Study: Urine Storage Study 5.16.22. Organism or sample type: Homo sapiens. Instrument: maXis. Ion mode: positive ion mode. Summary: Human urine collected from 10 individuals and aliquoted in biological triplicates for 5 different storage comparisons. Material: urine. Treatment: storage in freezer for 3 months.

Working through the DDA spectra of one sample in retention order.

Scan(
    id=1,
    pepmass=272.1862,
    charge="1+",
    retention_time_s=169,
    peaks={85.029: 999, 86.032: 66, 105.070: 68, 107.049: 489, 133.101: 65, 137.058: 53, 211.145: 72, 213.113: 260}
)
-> Composition C14H26NO4+; not identified further. Class: Fatty Acyls. (p = 1.00).
Peak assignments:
  85.029: C4H5O2+
  105.070: C8H9+
  107.049: C7H7O+
  133.101: C10H13+

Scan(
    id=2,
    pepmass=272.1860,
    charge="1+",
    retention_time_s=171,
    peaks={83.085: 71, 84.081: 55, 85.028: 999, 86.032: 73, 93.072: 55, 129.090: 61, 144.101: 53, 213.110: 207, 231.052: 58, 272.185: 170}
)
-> Composition C14H26NO4+; not identified further. (p = 1.00).
Peak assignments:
  83.085: C6H11+
  84.081: C5H10N+
  85.028: C4H5O2+
  129.090: C7H13O2+
  144.101: C7H14NO2+
  272.185: precursor

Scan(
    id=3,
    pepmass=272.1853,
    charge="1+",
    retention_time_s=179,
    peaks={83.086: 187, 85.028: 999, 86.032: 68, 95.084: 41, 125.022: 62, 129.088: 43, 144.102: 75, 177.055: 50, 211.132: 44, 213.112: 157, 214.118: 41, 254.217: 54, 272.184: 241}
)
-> CAR 7:1, C14H25NO4, [M+H]+; acylcarnitine by its class-specific fragments.
Peak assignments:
  83.086: C6H11+
  85.028: C4H5O2+
  125.022: C6H5O3+
  144.102: C7H14NO2+
  211.132: C12H19O3+ loss of C2H7NO
  213.112: C11H17O4+ loss of C3H9N
  272.184: precursor

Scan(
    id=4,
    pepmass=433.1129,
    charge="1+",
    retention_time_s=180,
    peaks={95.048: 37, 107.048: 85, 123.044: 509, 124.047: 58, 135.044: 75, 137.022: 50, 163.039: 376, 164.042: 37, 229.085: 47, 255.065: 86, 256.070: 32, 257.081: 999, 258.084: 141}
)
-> Composition C21H21O10+; not identified further. (p = 1.00).
Peak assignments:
  107.048: C7H7O+
  123.044: C7H7O2+
  135.044: C8H7O2+
  137.022: C7H5O3+
  163.039: C9H7O3+
  229.085: C14H13O3+
  255.065: C15H11O4+
  257.081: C15H13O4+

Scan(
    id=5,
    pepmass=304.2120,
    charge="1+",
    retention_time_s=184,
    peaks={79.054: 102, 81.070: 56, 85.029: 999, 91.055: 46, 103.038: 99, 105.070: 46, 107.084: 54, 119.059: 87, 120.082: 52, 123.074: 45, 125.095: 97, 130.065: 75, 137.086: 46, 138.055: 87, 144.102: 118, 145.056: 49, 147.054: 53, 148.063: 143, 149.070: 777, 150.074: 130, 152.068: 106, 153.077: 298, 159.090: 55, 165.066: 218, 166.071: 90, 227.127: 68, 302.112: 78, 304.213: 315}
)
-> [M+H]+ of CAR 8:0;O, C15H29NO5 (rule-based lipid annotation).
Peak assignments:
  79.054: C6H7+
  81.070: C6H9+
  85.029: C4H5O2+
  91.055: C7H7+
  105.070: C8H9+
  125.095: C8H13O+
  130.065: C9H8N+
  138.055: C7H8NO2+
  144.102: C7H14NO2+
  153.077: C8H11NO2+•
  227.127: C12H19O4+ loss of C3H11NO
  304.213: precursor
